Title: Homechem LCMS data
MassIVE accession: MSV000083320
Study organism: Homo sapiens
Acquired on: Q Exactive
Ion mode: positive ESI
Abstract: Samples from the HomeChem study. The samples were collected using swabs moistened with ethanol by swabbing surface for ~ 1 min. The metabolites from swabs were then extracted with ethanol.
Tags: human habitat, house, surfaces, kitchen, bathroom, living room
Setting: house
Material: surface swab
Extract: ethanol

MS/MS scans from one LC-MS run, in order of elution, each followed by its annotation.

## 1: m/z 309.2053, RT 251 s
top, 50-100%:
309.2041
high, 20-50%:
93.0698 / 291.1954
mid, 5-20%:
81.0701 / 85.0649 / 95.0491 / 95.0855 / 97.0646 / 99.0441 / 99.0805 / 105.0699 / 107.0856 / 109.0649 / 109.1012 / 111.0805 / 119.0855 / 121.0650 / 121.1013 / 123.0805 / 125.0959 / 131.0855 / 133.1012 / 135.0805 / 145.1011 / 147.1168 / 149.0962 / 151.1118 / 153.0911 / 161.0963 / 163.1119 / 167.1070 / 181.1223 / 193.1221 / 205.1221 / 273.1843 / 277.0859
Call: No annotation.

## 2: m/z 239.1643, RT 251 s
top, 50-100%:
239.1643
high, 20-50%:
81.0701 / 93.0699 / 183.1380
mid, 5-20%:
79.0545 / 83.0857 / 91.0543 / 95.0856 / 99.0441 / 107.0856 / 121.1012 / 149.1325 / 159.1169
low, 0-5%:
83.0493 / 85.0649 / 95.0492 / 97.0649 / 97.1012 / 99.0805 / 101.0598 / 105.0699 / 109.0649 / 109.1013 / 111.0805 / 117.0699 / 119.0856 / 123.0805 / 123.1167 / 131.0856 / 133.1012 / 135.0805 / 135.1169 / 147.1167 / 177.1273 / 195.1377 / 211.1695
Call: The ion is C14H23O3+. (p = 1.00).
Annotated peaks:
- 79.0545 = C6H7+ (C8H16O3 lost)
- 81.0701 = C6H9+ (C8H14O3 lost)
- 83.0493 = C5H7O+ (C9H16O2 lost)
- 83.0857 = C6H11+ (C8H12O3 lost)
- 85.0649 = C5H9O+ (C9H14O2 lost)
- 91.0543 = C7H7+ (C7H16O3 lost)
- 93.0699 = C7H9+ (C7H14O3 lost)
- 95.0492 = C6H7O+ (C8H16O2 lost)
- 95.0856 = C7H11+ (C7H12O3 lost)
- 97.0649 = C6H9O+ (C8H14O2 lost)
- 99.0441 = C5H7O2+ (C9H16O lost)
- 99.0805 = C6H11O+ (C8H12O2 lost)
- 105.0699 = C8H9+ (C6H14O3 lost)
- 107.0856 = C8H11+ (C6H12O3 lost)
- 109.0649 = C7H9O+ (C7H14O2 lost)
- 109.1013 = C8H13+ (C6H10O3 lost)
- 111.0805 = C7H11O+ (C7H12O2 lost)
- 117.0699 = C9H9+ (C5H14O3 lost)
- 119.0856 = C9H11+ (C5H12O3 lost)
- 121.1012 = C9H13+ (C5H10O3 lost)
- 123.1167 = C9H15+ (C5H8O3 lost)
- 131.0856 = C10H11+ (C4H12O3 lost)
- 133.1012 = C10H13+ (C4H10O3 lost)
- 135.1169 = C10H15+ (C4H8O3 lost)
- 149.1325 = C11H17+ (C3H6O3 lost)
- 159.1169 = C12H15+ (C2H8O3 lost)
- 177.1273 = C12H17O+ (C2H6O2 lost)
- 183.1380 = C11H19O2+ (C3H4O lost)
- 211.1695 = C13H23O2+ (CO lost)
- 239.1643 = C14H23O3+ precursor

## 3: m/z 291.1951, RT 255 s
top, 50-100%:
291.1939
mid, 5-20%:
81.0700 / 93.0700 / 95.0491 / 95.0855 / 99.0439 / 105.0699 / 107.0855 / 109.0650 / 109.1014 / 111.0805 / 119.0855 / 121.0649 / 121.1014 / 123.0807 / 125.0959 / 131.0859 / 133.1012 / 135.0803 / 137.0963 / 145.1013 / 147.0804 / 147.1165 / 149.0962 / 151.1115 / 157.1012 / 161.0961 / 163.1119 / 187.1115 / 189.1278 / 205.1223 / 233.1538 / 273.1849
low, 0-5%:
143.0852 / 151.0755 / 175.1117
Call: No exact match. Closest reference: Dihydroartemisinin, CC1CCC2C(C)C(O)OC3OC4(C)CCC1C32OO4 ([M+H-2H2O]+ 249.1485), shifted by +42.0470 (+C3H6). Ion formula C18H27O3+. The scaffold is a hypothesis. May be an in-source fragment of 1.
Annotated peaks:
- 81.0700 = C6H9+
- 93.0700 = C7H9+ (C11H18O3 lost)
- 95.0491 = C6H7O+ (C12H20O2 lost)
- 95.0855 = C7H11+ (C11H16O3 lost)
- 105.0699 = C8H9+ (C10H18O3 lost)
- 107.0855 = C8H11+ (C10H16O3 lost)
- 109.0650 = C7H9O+ (C11H18O2 lost)
- 109.1014 = C8H13+ (C10H14O3 lost)
- 119.0855 = C9H11+ (C9H16O3 lost)
- 121.0649 = C8H9O+ (C10H18O2 lost)
- 121.1014 = C9H13+ (C9H14O3 lost)
- 123.0807 = C8H11O+ (C10H16O2 lost)
- 125.0959 = C8H13O+ (C10H14O2 lost)
- 131.0859 = C10H11+ (C8H16O3 lost)
- 133.1012 = C10H13+ (C8H14O3 lost)
- 135.0803 = C9H11O+ (C9H16O2 lost)
- 137.0963 = C9H13O+ (C9H14O2 lost)
- 143.0852 = C11H11+ (C7H16O3 lost)
- 145.1013 = C11H13+ (C7H14O3 lost)
- 147.0804 = C10H11O+ (C8H16O2 lost)
- 147.1165 = C11H15+ (C7H12O3 lost)
- 149.0962 = C10H13O+ (C8H14O2 lost)
- 151.0755 = C9H11O2+ (C9H16O lost)
- 151.1115 = C10H15O+ (C8H12O2 lost)
- 157.1012 = C12H13+ (C6H14O3 lost)
- 161.0961 = C11H13O+ (C7H14O2 lost)
- 163.1119 = C11H15O+ (C7H12O2 lost)
- 175.1117 = C12H15O+ (C6H12O2 lost)
- 189.1278 = C13H17O+ (C5H10O2 lost)
- 233.1538 = C15H21O2+ (C3H6O lost)
- 273.1849 = C18H25O2+ (H2O lost)
- 291.1939 = C18H27O3+ precursor

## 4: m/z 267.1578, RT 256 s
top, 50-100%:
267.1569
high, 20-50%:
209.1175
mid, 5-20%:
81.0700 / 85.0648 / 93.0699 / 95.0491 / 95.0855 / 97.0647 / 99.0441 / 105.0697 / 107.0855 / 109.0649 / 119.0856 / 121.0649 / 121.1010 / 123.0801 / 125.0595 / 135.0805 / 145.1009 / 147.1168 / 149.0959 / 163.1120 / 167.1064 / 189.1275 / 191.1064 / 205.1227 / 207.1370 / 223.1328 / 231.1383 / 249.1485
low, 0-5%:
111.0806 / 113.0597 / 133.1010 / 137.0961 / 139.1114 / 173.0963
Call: Not annotated.

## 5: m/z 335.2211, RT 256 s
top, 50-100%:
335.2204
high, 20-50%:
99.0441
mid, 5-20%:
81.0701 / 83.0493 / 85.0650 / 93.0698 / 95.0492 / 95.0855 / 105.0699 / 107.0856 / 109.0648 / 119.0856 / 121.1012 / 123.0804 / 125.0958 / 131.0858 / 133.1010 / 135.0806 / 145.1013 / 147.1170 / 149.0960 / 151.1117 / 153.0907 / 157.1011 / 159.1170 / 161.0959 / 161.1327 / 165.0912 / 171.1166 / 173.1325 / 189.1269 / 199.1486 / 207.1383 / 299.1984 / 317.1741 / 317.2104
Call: The ion is C20H31O4+. (p = 1.00).
Annotated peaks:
- 81.0701 = C6H9+
- 83.0493 = C5H7O+
- 85.0650 = C5H9O+
- 93.0698 = C7H9+
- 95.0492 = C6H7O+
- 95.0855 = C7H11+
- 99.0441 = C5H7O2+
- 105.0699 = C8H9+
- 107.0856 = C8H11+
- 109.0648 = C7H9O+
- 119.0856 = C9H11+
- 121.1012 = C9H13+
- 123.0804 = C8H11O+
- 125.0958 = C8H13O+
- 131.0858 = C10H11+
- 133.1010 = C10H13+
- 135.0806 = C9H11O+
- 145.1013 = C11H13+ (C9H18O4 lost)
- 147.1170 = C11H15+ (C9H16O4 lost)
- 149.0960 = C10H13O+ (C10H18O3 lost)
- 151.1117 = C10H15O+ (C10H16O3 lost)
- 153.0907 = C9H13O2+ (C11H18O2 lost)
- 157.1011 = C12H13+ (C8H18O4 lost)
- 159.1170 = C12H15+ (C8H16O4 lost)
- 161.0959 = C11H13O+ (C9H18O3 lost)
- 161.1327 = C12H17+ (C8H14O4 lost)
- 165.0912 = C10H13O2+ (C10H18O2 lost)
- 171.1166 = C13H15+ (C7H16O4 lost)
- 173.1325 = C13H17+ (C7H14O4 lost)
- 189.1269 = C13H17O+ (C7H14O3 lost)
- 199.1486 = C15H19+ (C5H12O4 lost)
- 207.1383 = C13H19O2+ (C7H12O2 lost)
- 317.2104 = C20H29O3+ (H2O lost)
- 335.2204 = C20H31O4+ precursor

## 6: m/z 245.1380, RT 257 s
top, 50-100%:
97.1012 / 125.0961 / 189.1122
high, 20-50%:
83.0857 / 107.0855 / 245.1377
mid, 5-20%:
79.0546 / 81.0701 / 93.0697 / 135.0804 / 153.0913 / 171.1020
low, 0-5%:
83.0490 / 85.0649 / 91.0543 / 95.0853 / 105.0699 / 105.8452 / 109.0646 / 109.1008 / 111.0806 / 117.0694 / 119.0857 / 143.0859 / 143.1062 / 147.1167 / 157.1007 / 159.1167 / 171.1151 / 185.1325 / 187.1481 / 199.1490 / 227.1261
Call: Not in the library, but it fragments like Diethyl 2-methyl-3-oxosuccinate (CCOC(=O)C(=O)C(C)C(=O)OCC) offset by +42.0470 = +C3H6. Likely C12H20O5, observed as [M+H]+. The formula is firmer than the structure.
Annotated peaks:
- 79.0546 = C6H7+ (C6H14O5 lost)
- 81.0701 = C6H9+ (C6H12O5 lost)
- 83.0857 = C6H11+ (C6H10O5 lost)
- 93.0697 = C7H9+ (C5H12O5 lost)
- 97.1012 = C7H13+ (C5H8O5 lost)
- 107.0855 = C8H11+ (C4H10O5 lost)
- 109.1008 = C8H13+ (C4H8O5 lost)
- 111.0806 = C7H11O+ (C5H10O4 lost)
- 125.0961 = C8H13O+ (C4H8O4 lost)
- 135.0804 = C9H11O+ (C3H10O4 lost)
- 153.0913 = C9H13O2+ (C3H8O3 lost)
- 171.1020 = C9H15O3+ (C3H6O2 lost)
- 189.1122 = C9H17O4+ (C3H4O lost)
- 245.1377 = C12H21O5+ precursor

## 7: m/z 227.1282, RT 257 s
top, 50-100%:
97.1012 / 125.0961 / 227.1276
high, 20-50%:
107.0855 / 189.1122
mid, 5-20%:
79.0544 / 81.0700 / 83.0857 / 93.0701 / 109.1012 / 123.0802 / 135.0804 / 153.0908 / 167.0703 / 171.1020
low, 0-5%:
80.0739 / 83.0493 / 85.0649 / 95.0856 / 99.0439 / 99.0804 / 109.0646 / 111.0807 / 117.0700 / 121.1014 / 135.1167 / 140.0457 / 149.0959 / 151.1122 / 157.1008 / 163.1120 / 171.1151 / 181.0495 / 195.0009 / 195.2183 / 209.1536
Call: The ion is C12H19O4+. Possibly formed in the source. (p = 1.00).
Annotated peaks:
- 79.0544 = C6H7+ (C6H12O4 lost)
- 81.0700 = C6H9+ (C6H10O4 lost)
- 83.0493 = C5H7O+ (C7H12O3 lost)
- 83.0857 = C6H11+ (C6H8O4 lost)
- 85.0649 = C5H9O+ (C7H10O3 lost)
- 93.0701 = C7H9+ (C5H10O4 lost)
- 97.1012 = C7H13+ (C5H6O4 lost)
- 107.0855 = C8H11+ (C4H8O4 lost)
- 109.1012 = C8H13+ (C4H6O4 lost)
- 111.0807 = C7H11O+ (C5H8O3 lost)
- 123.0802 = C8H11O+ (C4H8O3 lost)
- 125.0961 = C8H13O+ (C4H6O3 lost)
- 135.0804 = C9H11O+ (C3H8O3 lost)
- 135.1167 = C10H15+ (C2H4O4 lost)
- 151.1122 = C10H15O+ (C2H4O3 lost)
- 153.0908 = C9H13O2+ (C3H6O2 lost)
- 167.0703 = C9H11O3+ (C3H8O lost)
- 171.1020 = C9H15O3+ (C3H4O lost)
- 189.1122 = C9H17O4+ (C3H2 lost)
- 227.1276 = C12H19O4+ precursor

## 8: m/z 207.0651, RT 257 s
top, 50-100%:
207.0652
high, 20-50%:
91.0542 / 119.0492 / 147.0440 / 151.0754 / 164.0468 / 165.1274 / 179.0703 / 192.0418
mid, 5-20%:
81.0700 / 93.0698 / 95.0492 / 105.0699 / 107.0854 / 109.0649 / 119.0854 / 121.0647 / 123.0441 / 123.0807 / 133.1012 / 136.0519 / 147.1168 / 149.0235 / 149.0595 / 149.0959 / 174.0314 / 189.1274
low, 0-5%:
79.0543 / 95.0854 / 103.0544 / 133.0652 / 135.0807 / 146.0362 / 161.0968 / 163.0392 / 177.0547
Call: The ion is C11H11O4+. (p = 1.00).
Annotated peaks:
- 79.0543 = C6H7+ (C5H4O4 lost)
- 91.0542 = C7H7+ (C4H4O4 lost)
- 93.0698 = C7H9+ (C4H2O4 lost)
- 95.0492 = C6H7O+ (C5H4O3 lost)
- 103.0544 = C8H7+ (C3H4O4 lost)
- 105.0699 = C8H9+ (C3H2O4 lost)
- 107.0854 = C8H11+ (C3O4 lost)
- 109.0649 = C7H9O+ (C4H2O3 lost)
- 119.0492 = C8H7O+ (C3H4O3 lost)
- 119.0854 = C9H11+ (C2O4 lost)
- 121.0647 = C8H9O+ (C3H2O3 lost)
- 123.0441 = C7H7O2+ (C4H4O2 lost)
- 123.0807 = C8H11O+ (C3O3 lost)
- 133.0652 = C9H9O+ (C2H2O3 lost)
- 135.0807 = C9H11O+ (C2O3 lost)
- 136.0519 = C8H8O2+•
- 147.0440 = C9H7O2+ (C2H4O2 lost)
- 149.0235 = C8H5O3+ (C3H6O lost)
- 149.0595 = C9H9O2+ (C2H2O2 lost)
- 151.0754 = C9H11O2+ (C2O2 lost)
- 163.0392 = C9H7O3+ (C2H4O lost)
- 164.0468 = C9H8O3+•
- 174.0314 = C10H6O3+•
- 177.0547 = C10H9O3+ (CH2O lost)
- 179.0703 = C10H11O3+ (CO lost)
- 192.0418 = C10H8O4+•
- 207.0652 = C11H11O4+ precursor

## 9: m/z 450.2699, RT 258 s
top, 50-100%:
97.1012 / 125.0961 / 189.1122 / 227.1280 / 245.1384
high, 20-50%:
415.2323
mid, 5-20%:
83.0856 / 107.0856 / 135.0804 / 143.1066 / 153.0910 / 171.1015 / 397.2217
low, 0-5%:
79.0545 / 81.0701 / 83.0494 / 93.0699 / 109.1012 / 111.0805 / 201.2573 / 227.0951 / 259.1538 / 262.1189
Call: Best ion formula, uncertain: C21H40NO9+.
Annotated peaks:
- 81.0701 = C6H9+
- 83.0856 = C6H11+
- 93.0699 = C7H9+
- 97.1012 = C7H13+
- 107.0856 = C8H11+
- 109.1012 = C8H13+
- 125.0961 = C8H13O+
- 135.0804 = C9H11O+
- 143.1066 = C8H15O2+
- 153.0910 = C9H13O2+
- 171.1015 = C9H15O3+
- 189.1122 = C9H17O4+
- 227.1280 = C12H19O4+
- 245.1384 = C12H21O5+
- 397.2217 = C21H33O7+ (2 H2O + NH3 lost)
- 415.2323 = C21H35O8+ (H2O + NH3 lost)

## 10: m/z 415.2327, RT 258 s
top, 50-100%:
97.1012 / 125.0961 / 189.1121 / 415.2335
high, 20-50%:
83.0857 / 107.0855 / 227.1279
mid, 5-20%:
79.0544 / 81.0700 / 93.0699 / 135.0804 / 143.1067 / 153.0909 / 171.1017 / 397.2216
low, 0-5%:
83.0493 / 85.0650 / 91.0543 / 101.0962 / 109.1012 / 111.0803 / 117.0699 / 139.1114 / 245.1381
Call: The ion is C21H35O8+. (p = 0.94).
Annotated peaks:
- 79.0544 = C6H7+
- 81.0700 = C6H9+
- 83.0857 = C6H11+
- 93.0699 = C7H9+
- 97.1012 = C7H13+
- 107.0855 = C8H11+
- 125.0961 = C8H13O+
- 135.0804 = C9H11O+
- 143.1067 = C8H15O2+
- 153.0909 = C9H13O2+
- 171.1017 = C9H15O3+
- 189.1121 = C9H17O4+
- 227.1279 = C12H19O4+ (C9H16O4 lost)
- 397.2216 = C21H33O7+ (H2O lost)
- 415.2335 = C21H35O8+ precursor

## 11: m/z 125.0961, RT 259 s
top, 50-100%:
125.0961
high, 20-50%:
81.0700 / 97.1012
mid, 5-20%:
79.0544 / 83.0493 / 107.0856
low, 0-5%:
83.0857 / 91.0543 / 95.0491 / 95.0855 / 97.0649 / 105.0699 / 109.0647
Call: The ion is C8H13O+. Class: Organooxygen compounds. (p = 1.00).
Annotated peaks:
- 79.0544 = C6H7+ (C2H6O lost)
- 81.0700 = C6H9+ (C2H4O lost)
- 83.0493 = C5H7O+ (C3H6 lost)
- 83.0857 = C6H11+ (C2H2O lost)
- 91.0543 = C7H7+ (CH6O lost)
- 95.0855 = C7H11+ (CH2O lost)
- 97.0649 = C6H9O+ (C2H4 lost)
- 97.1012 = C7H13+ (CO lost)
- 107.0856 = C8H11+ (H2O lost)
- 109.0647 = C7H9O+ (CH4 lost)
- 125.0961 = C8H13O+ precursor

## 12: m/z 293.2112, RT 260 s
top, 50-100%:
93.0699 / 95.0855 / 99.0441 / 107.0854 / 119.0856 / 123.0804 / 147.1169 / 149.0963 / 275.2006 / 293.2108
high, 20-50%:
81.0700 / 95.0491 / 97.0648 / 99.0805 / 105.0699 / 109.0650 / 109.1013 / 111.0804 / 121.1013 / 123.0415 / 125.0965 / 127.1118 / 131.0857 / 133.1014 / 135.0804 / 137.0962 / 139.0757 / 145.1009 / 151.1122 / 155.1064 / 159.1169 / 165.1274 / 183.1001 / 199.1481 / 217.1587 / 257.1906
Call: The ion is C18H29O3+. (p = 1.00).
Annotated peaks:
- 81.0700 = C6H9+
- 93.0699 = C7H9+
- 95.0491 = C6H7O+ (C12H22O2 lost)
- 95.0855 = C7H11+ (C11H18O3 lost)
- 97.0648 = C6H9O+ (C12H20O2 lost)
- 99.0441 = C5H7O2+ (C13H22O lost)
- 99.0805 = C6H11O+ (C12H18O2 lost)
- 105.0699 = C8H9+ (C10H20O3 lost)
- 107.0854 = C8H11+ (C10H18O3 lost)
- 109.0650 = C7H9O+ (C11H20O2 lost)
- 109.1013 = C8H13+ (C10H16O3 lost)
- 111.0804 = C7H11O+ (C11H18O2 lost)
- 119.0856 = C9H11+ (C9H18O3 lost)
- 121.1013 = C9H13+ (C9H16O3 lost)
- 123.0804 = C8H11O+ (C10H18O2 lost)
- 125.0965 = C8H13O+ (C10H16O2 lost)
- 127.1118 = C8H15O+ (C10H14O2 lost)
- 131.0857 = C10H11+ (C8H18O3 lost)
- 133.1014 = C10H13+ (C8H16O3 lost)
- 135.0804 = C9H11O+ (C9H18O2 lost)
- 137.0962 = C9H13O+ (C9H16O2 lost)
- 139.0757 = C8H11O2+ (C10H18O lost)
- 145.1009 = C11H13+ (C7H16O3 lost)
- 147.1169 = C11H15+ (C7H14O3 lost)
- 149.0963 = C10H13O+ (C8H16O2 lost)
- 151.1122 = C10H15O+ (C8H14O2 lost)
- 155.1064 = C9H15O2+ (C9H14O lost)
- 159.1169 = C12H15+ (C6H14O3 lost)
- 165.1274 = C11H17O+ (C7H12O2 lost)
- 199.1481 = C15H19+ (C3H10O3 lost)
- 217.1587 = C15H21O+ (C3H8O2 lost)
- 257.1906 = C18H25O+ (2 H2O lost)
- 275.2006 = C18H27O2+ (H2O lost)
- 293.2108 = C18H29O3+ precursor

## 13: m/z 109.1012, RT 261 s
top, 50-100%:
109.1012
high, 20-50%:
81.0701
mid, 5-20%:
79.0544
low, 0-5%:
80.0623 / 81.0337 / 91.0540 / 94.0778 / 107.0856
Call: The ion is C8H13+. (p = 1.00).
Annotated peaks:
- 79.0544 = C6H7+ (C2H6 lost)
- 81.0701 = C6H9+ (C2H4 lost)
- 109.1012 = C8H13+ precursor

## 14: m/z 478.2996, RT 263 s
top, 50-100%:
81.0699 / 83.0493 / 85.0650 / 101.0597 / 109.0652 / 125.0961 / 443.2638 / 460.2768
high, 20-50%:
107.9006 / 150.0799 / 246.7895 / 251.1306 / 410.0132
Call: The ion is C23H44NO9+. (p = 0.96).
Annotated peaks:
- 81.0699 = C6H9+
- 83.0493 = C5H7O+
- 85.0650 = C5H9O+
- 101.0597 = C5H9O2+
- 109.0652 = C7H9O+
- 125.0961 = C8H13O+
- 251.1306 = C17H17NO+•
- 443.2638 = C23H39O8+ (H2O + NH3 lost)

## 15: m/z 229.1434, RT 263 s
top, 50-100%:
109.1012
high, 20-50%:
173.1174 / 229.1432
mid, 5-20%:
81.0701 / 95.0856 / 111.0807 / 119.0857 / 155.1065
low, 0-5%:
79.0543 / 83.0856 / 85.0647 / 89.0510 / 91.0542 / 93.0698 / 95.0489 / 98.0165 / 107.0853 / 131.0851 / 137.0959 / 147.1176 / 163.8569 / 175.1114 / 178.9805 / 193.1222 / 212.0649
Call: Likely formula C12H20O4 ([M+H]+, ion C12H21O4+). (p = 0.92).
Annotated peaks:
- 81.0701 = C6H9+ (C6H12O4 lost)
- 83.0856 = C6H11+ (C6H10O4 lost)
- 95.0856 = C7H11+ (C5H10O4 lost)
- 109.1012 = C8H13+ (C4H8O4 lost)
- 111.0807 = C7H11O+ (C5H10O3 lost)
- 119.0857 = C9H11+ (C3H10O4 lost)
- 137.0959 = C9H13O+ (C3H8O3 lost)
- 155.1065 = C9H15O2+ (C3H6O2 lost)
- 173.1174 = C9H17O3+ (C3H4O lost)
- 229.1432 = C12H21O4+ precursor

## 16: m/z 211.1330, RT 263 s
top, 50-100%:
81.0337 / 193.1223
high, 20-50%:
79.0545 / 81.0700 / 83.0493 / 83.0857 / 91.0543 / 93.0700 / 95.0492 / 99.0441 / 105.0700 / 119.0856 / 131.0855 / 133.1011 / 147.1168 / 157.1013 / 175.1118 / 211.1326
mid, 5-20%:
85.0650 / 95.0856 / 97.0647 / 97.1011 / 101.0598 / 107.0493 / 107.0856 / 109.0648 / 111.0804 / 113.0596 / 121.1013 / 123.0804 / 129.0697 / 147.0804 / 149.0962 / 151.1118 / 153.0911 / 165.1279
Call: Level 3: related to the [M+H-H2O]+ ion of Brassylic acid, O=C(O)CCCCCCCCCCCC(=O)O, with -CH4 (-16.0313 Da). That gives C12H19O3+. The scaffold is a hypothesis.
Annotated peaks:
- 79.0545 = C6H7+ (C6H12O3 lost)
- 81.0337 = C5H5O+ (C7H14O2 lost)
- 81.0700 = C6H9+ (C6H10O3 lost)
- 83.0493 = C5H7O+ (C7H12O2 lost)
- 83.0857 = C6H11+ (C6H8O3 lost)
- 85.0650 = C5H9O+ (C7H10O2 lost)
- 91.0543 = C7H7+ (C5H12O3 lost)
- 93.0700 = C7H9+ (C5H10O3 lost)
- 95.0492 = C6H7O+ (C6H12O2 lost)
- 95.0856 = C7H11+ (C5H8O3 lost)
- 97.0647 = C6H9O+ (C6H10O2 lost)
- 97.1011 = C7H13+ (C5H6O3 lost)
- 99.0441 = C5H7O2+ (C7H12O lost)
- 101.0598 = C5H9O2+ (C7H10O lost)
- 105.0700 = C8H9+ (C4H10O3 lost)
- 107.0856 = C8H11+ (C4H8O3 lost)
- 109.0648 = C7H9O+ (C5H10O2 lost)
- 111.0804 = C7H11O+ (C5H8O2 lost)
- 113.0596 = C6H9O2+ (C6H10O lost)
- 119.0856 = C9H11+ (C3H8O3 lost)
- 121.1013 = C9H13+ (C3H6O3 lost)
- 123.0804 = C8H11O+ (C4H8O2 lost)
- 129.0697 = C10H9+ (C2H10O3 lost)
- 131.0855 = C10H11+ (C2H8O3 lost)
- 133.1011 = C10H13+ (C2H6O3 lost)
- 147.1168 = C11H15+ (CH2O2 + H2O lost)
- 157.1013 = C12H13+ (3 H2O lost)
- 165.1279 = C11H17O+ (CH2O2 lost)
- 175.1118 = C12H15O+ (2 H2O lost)
- 193.1223 = C12H17O2+ (H2O lost)
- 211.1326 = C12H19O3+ precursor

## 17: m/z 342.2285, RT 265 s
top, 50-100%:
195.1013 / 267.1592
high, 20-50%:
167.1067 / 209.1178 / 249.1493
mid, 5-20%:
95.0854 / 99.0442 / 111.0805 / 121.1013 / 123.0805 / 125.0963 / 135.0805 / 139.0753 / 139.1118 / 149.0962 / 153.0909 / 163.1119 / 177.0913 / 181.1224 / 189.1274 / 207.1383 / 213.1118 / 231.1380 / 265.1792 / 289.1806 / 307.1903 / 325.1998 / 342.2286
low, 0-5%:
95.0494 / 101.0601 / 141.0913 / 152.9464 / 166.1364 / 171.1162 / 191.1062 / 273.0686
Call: Likely formula C18H28O5 ([M+NH4]+, ion C18H32NO5+). (p = 0.92).
Annotated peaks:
- 95.0854 = C7H11+
- 99.0442 = C5H7O2+
- 111.0805 = C7H11O+
- 121.1013 = C9H13+
- 123.0805 = C8H11O+
- 125.0963 = C8H13O+
- 135.0805 = C9H11O+
- 139.0753 = C8H11O2+
- 139.1118 = C9H15O+
- 141.0913 = C8H13O2+
- 149.0962 = C10H13O+ (C8H19NO4 lost)
- 153.0909 = C9H13O2+ (C9H19NO3 lost)
- 163.1119 = C11H15O+ (C7H17NO4 lost)
- 167.1067 = C10H15O2+ (C8H17NO3 lost)
- 177.0913 = C11H13O2+ (C7H19NO3 lost)
- 181.1224 = C11H17O2+ (C7H15NO3 lost)
- 195.1013 = C11H15O3+ (C7H17NO2 lost)
- 207.1383 = C13H19O2+ (C5H13NO3 lost)
- 209.1178 = C12H17O3+ (C6H15NO2 lost)
- 213.1118 = C11H17O4+ (C7H15NO lost)
- 231.1380 = C15H19O2+ (C3H13NO3 lost)
- 249.1493 = C15H21O3+ (C3H11NO2 lost)
- 265.1792 = C16H25O3+ (C2H7NO2 lost)
- 267.1592 = C15H23O4+ (C3H9NO lost)
- 289.1806 = C18H25O3+ (2 H2O + NH3 lost)
- 307.1903 = C18H27O4+ (H2O + NH3 lost)
- 325.1998 = C18H29O5+ (NH3 lost)
- 342.2286 = C18H32NO5+ precursor

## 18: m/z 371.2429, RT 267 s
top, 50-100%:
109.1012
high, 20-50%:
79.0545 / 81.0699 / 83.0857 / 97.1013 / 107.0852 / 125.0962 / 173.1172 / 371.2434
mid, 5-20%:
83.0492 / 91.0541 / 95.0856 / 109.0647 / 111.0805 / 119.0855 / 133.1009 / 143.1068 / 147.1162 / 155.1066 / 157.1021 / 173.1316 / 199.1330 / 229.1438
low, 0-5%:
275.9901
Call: The ion is C20H35O6+. Another ion of the same compound would help confirm this. (p = 0.94).
Annotated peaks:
- 79.0545 = C6H7+
- 81.0699 = C6H9+
- 83.0492 = C5H7O+
- 83.0857 = C6H11+
- 91.0541 = C7H7+
- 95.0856 = C7H11+
- 97.1013 = C7H13+
- 107.0852 = C8H11+
- 109.0647 = C7H9O+
- 109.1012 = C8H13+
- 111.0805 = C7H11O+
- 119.0855 = C9H11+
- 125.0962 = C8H13O+
- 133.1009 = C10H13+
- 143.1068 = C8H15O2+
- 147.1162 = C11H15+
- 155.1066 = C9H15O2+
- 157.1021 = C12H13+
- 173.1172 = C9H17O3+ (C11H18O3 lost)
- 173.1316 = C13H17+ (C7H18O6 lost)
- 199.1330 = C11H19O3+ (C9H16O3 lost)
- 229.1438 = C12H21O4+ (C8H14O2 lost)
- 371.2434 = C20H35O6+ precursor
